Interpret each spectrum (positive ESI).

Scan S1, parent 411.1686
[59.051, 999] C3H7O+, [83.051, 709] C5H7O+, [95.051, 559] C6H7O+, [107.087, 582] C8H11+, [109.066, 685] C7H9O+, [119.087, 566] C9H11+, [135.082, 660], [147.082, 571] C10H11O+, [157.103, 564] C12H13+, [173.098, 698] C12H13O+, [185.098, 591] C13H13O+, [187.114, 545] C13H15O+, [189.093, 555] C12H13O2+, [201.093, 590] C13H13O2+, [203.109, 647] C13H15O2+, [213.094, 716] C14H13O2+, [215.109, 553] C14H15O2+, [217.088, 581] C13H13O3+, [227.109, 805] C15H15O2+, [229.124, 653] C15H17O2+, [231.104, 653] C14H15O3+, [241.125, 606] C16H17O2+, [245.119, 734] C15H17O3+, [255.104, 629], [269.120, 597] C17H17O3+, [271.135, 599] C17H19O3+, [273.115, 771] C16H17O4+, [287.131, 907] C17H19O4+, [301.110, 580] C17H17O5+, [315.125, 879] C18H19O5+ (loss of C2H8O4), [333.137, 936] C18H21O6+ (loss of C2H6O3), [347.152, 678] C19H23O6+ (loss of CH2O2 + H2O), [361.131, 625] C19H21O7+ (loss of CH6O2), [375.144, 688], [377.165, 595], [393.155, 715]
Call: C20H27O9+; most likely C20H26O9 as [M+H]+. No structure assigned. RT = 6.4 min

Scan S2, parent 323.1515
[83.051, 540] C5H7O+, [93.071, 429] C7H9+, [107.087, 482] C8H11+, [109.066, 432] C7H9O+, [119.087, 569] C9H11+, [131.087, 472] C10H11+, [133.103, 477], [135.082, 604], [145.103, 568], [147.082, 460] C10H11O+, [157.103, 500] C12H13+, [159.082, 471] C11H11O+, [159.119, 471] C12H15+, [161.098, 583] C11H13O+, [171.119, 510] C13H15+, [173.098, 629] C12H13O+, [175.077, 580] C11H11O2+, [175.114, 586] C12H15O+, [177.093, 437] C11H13O2+, [189.093, 695] C12H13O2+, [199.114, 493] C14H15O+, [203.108, 669] C13H15O2+, [205.124, 428] C13H17O2+, [217.088, 542] C13H13O3+, [217.124, 844] C14H17O2+, [231.104, 542] C14H15O3+ (loss of C3H8O3), [231.140, 506] C15H19O2+ (loss of C2H4O4), [245.120, 895] C15H17O3+ (loss of C2H6O3), [259.135, 803] C16H19O3+ (loss of CH2O2 + H2O), [263.131, 547] C15H19O4+ (loss of C2H4O2), [277.147, 690] C16H21O4+ (loss of CH2O2), [287.131, 464] C17H19O4+ (loss of 2 H2O), [292.121, 457], [305.142, 962] C17H21O5+ (loss of H2O), [306.139, 428], [323.154, 999] C17H23O6+ precursor
Call: C17H23O6+; most likely C17H22O6 as [M+H]+. No structure assigned. RT = 6.4 min

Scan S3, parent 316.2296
[81.072, 13] C6H9+, [93.071, 10] C7H9+, [95.051, 11] C6H7O+, [95.087, 12] C7H11+, [99.046, 10] C5H7O2+, [105.071, 13] C8H9+, [107.087, 13] C8H11+, [109.066, 11] C7H9O+, [111.046, 11] C6H7O2+, [119.087, 13] C9H11+, [121.067, 10] C8H9O+, [121.103, 12], [123.082, 16], [133.103, 11], [135.082, 12], [143.087, 8] C11H11+, [145.103, 9], [151.077, 9] C9H11O2+, [157.103, 10] C12H13+, [159.082, 9] C11H11O+, [169.103, 9] C13H13+, [171.118, 9] C13H15+, [183.103, 10], [183.119, 11] C14H15+, [197.135, 10] C15H17+, [211.115, 13], [214.161, 67] C15H20N+, [225.131, 9], [229.124, 11] C15H17O2+ (loss of C5H13N), [229.185, 149] C16H23N+•, [230.189, 20], [243.141, 10] C16H19O2+ (loss of C4H11N), [257.122, 13], [271.136, 14], [271.172, 9] C18H23O2+ (loss of C2H7N), [316.231, 999] C20H30NO2+ precursor
Call: Ion formula C20H30NO2+; adduct and structure open. RT = 6.4 min

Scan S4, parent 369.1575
[59.051, 999] C3H7O+, [83.051, 376] C5H7O+, [107.087, 395] C8H11+, [109.066, 418] C7H9O+, [119.087, 483] C9H11+, [123.082, 440], [135.082, 420], [147.082, 359] C10H11O+, [157.103, 395] C12H13+, [159.082, 385] C11H11O+, [159.118, 380] C12H15+, [161.098, 379] C11H13O+, [173.098, 462] C12H13O+, [175.078, 383] C11H11O2+, [185.098, 375] C13H13O+, [187.114, 416] C13H15O+, [189.093, 502] C12H13O2+, [190.161, 409], [191.109, 366] C12H15O2+, [203.109, 522] C13H15O2+, [213.094, 445], [215.109, 377] C14H15O2+, [217.089, 444] C13H13O3+, [217.125, 461] C14H17O2+, [227.109, 358] C15H15O2+, [231.104, 691] C14H15O3+, [245.120, 591] C15H17O3+, [259.099, 456] C15H15O4+, [273.115, 655] C16H17O4+ (loss of C2H8O4), [291.126, 717] C16H19O5+ (loss of C2H6O3), [305.142, 594] C17H21O5+ (loss of CH2O2 + H2O), [319.121, 492] C17H19O6+ (loss of CH6O2), [333.136, 510] C18H21O6+ (loss of 2 H2O), [333.174, 363], [337.133, 378] C17H21O7+ (loss of CH4O), [351.147, 641] C18H23O7+ (loss of H2O)
Call: C18H25O8+; most likely C18H24O8 as [M+H]+. No structure assigned. RT = 6.4 min

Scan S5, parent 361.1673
[81.072, 312] C6H9+, [83.051, 245] C5H7O+, [93.071, 276] C7H9+, [95.051, 254] C6H7O+, [95.087, 636] C7H11+, [105.071, 281] C8H9+, [107.087, 262] C8H11+, [109.066, 363] C7H9O+, [119.087, 304] C9H11+, [121.066, 239] C8H9O+, [123.082, 450], [133.103, 276], [135.082, 265], [140.109, 411], [145.103, 285], [157.103, 297] C12H13+, [161.098, 276] C11H13O+, [171.119, 238] C13H15+, [172.135, 609], [173.097, 252] C12H13O+, [183.118, 254] C14H15+, [185.098, 258] C13H13O+, [201.093, 237] C13H13O2+, [213.094, 301] C14H13O2+, [227.109, 350] C15H15O2+, [229.125, 260] C15H17O2+, [241.125, 283] C16H17O2+, [255.141, 436] C17H19O2+, [269.120, 245] C17H17O3+ (loss of C3H8O3), [269.156, 310] C18H21O2+ (loss of C2H4O4), [283.135, 330], [297.150, 386], [301.147, 396] C18H21O4+ (loss of C2H4O2), [315.162, 508] C19H23O4+ (loss of CH2O2), [343.156, 500] C20H23O5+ (loss of H2O), [361.169, 999] C20H25O6+ precursor
Call: Ion formula C20H25O6+; adduct and structure open. RT = 6.4 min

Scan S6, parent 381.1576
[59.051, 999] C3H7O+, [69.035, 527] C4H5O+, [83.051, 481] C5H7O+, [107.087, 497] C8H11+, [119.087, 522] C9H11+, [131.072, 631] C6H11O3+, [133.103, 477], [145.103, 476], [157.103, 481] C12H13+, [159.082, 504] C11H11O+, [171.119, 492] C13H15+, [173.098, 591] C12H13O+, [187.114, 555] C13H15O+, [199.114, 518] C14H15O+, [201.093, 591] C13H13O2+, [203.109, 491] C13H15O2+, [213.130, 482] C15H17O+, [215.109, 841] C14H15O2+, [229.125, 701] C15H17O2+, [243.104, 751] C15H15O3+, [243.141, 490] C16H19O2+, [257.120, 874] C16H17O3+, [275.131, 748] C16H19O4+, [285.115, 687] C17H17O4+ (loss of C2H8O4), [285.152, 485] C18H21O3+ (loss of CH4O5), [303.126, 912] C17H19O5+ (loss of C2H6O3), [317.142, 692] C18H21O5+ (loss of CH2O2 + H2O), [321.138, 521] C17H21O6+ (loss of C2H4O2), [331.122, 532] C18H19O6+ (loss of CH6O2), [335.153, 565] C18H23O6+ (loss of CH2O2), [345.136, 498] C19H21O6+ (loss of 2 H2O), [345.174, 542], [349.134, 575] C18H21O7+ (loss of CH4O), [363.148, 844] C19H23O7+ (loss of H2O), [365.164, 474], [381.155, 746] C19H25O8+ precursor
Call: C19H25O8+; most likely C19H24O8 as [M+H]+. No structure assigned. RT = 6.4 min

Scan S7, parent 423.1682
[81.035, 999] C5H5O+, [83.051, 214] C5H7O+, [93.072, 191] C7H9+, [95.051, 207] C6H7O+, [99.046, 193] C5H7O2+, [107.087, 215] C8H11+, [109.066, 252] C7H9O+, [119.087, 220] C9H11+, [135.082, 214], [139.032, 355], [141.056, 683] C7H9O3+, [145.103, 191], [153.057, 229] C8H9O3+, [155.072, 231] C8H11O3+, [157.103, 200] C12H13+, [173.098, 251] C12H13O+, [175.010, 709] C2H7O9+, [185.098, 209] C13H13O+, [201.093, 225] C13H13O2+, [211.116, 193], [215.109, 227] C14H15O2+, [227.110, 202] C15H15O2+, [239.110, 209] C16H15O2+, [241.125, 202] C16H17O2+, [257.120, 221] C16H17O3+, [271.136, 211] C17H19O3+, [285.115, 253] C17H17O4+, [299.131, 320] C18H19O4+, [313.147, 197] C19H21O4+, [327.126, 260] C19H19O5+ (loss of C2H8O4), [331.122, 191] C18H19O6+ (loss of C3H8O3), [345.137, 323] C19H21O6+ (loss of C2H6O3), [359.153, 190] C20H23O6+ (loss of CH2O2 + H2O), [391.143, 254] C20H23O8+ (loss of CH4O), [405.152, 327], [423.166, 314] C21H27O9+ precursor
Call: C21H27O9+; most likely C21H26O9 as [M+H]+. No structure assigned. RT = 6.5 min

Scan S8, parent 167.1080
[55.019, 68] C3H3O+, [55.056, 25], [57.035, 19], [59.051, 19], [67.056, 32], [69.072, 23], [71.051, 24], [79.056, 193] C6H7+ (loss of C4H8O2), [81.071, 112] C6H9+ (loss of C4H6O2), [83.051, 25], [83.087, 26], [85.030, 35] C4H5O2+ (loss of C6H10), [91.056, 86] C7H7+ (loss of C3H8O2), [93.071, 239] C7H9+ (loss of C3H6O2), [95.051, 72] C6H7O+ (loss of C4H8O), [95.087, 27], [97.066, 41] C6H9O+ (loss of C4H6O), [97.103, 53] C7H13+ (loss of C3H2O2), [105.071, 110] C8H9+ (loss of C2H6O2), [107.051, 48] C7H7O+ (loss of C3H8O), [107.087, 747] C8H11+ (loss of C2H4O2), [108.090, 50], [109.066, 853] C7H9O+ (loss of C3H6O), [110.070, 46], [121.066, 39] C8H9O+ (loss of C2H6O), [121.103, 314], [122.106, 24], [123.082, 31], [125.061, 44] C7H9O2+ (loss of C3H6), [125.098, 214] C8H13O+ (loss of C2H2O), [131.087, 241] C10H11+ (loss of 2 H2O), [139.077, 22], [139.113, 29], [149.098, 759] C10H13O+ (loss of H2O), [150.101, 62], [167.108, 999] C10H15O2+ precursor
Call: Ion formula C10H15O2+; adduct and structure open. RT = 6.5 min

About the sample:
Listed for the study as a whole: Synechococcus, environmental samples
Mass spectrometer: Q Exactive
Material: marine DOM
Method: Pos mode, MS2
Data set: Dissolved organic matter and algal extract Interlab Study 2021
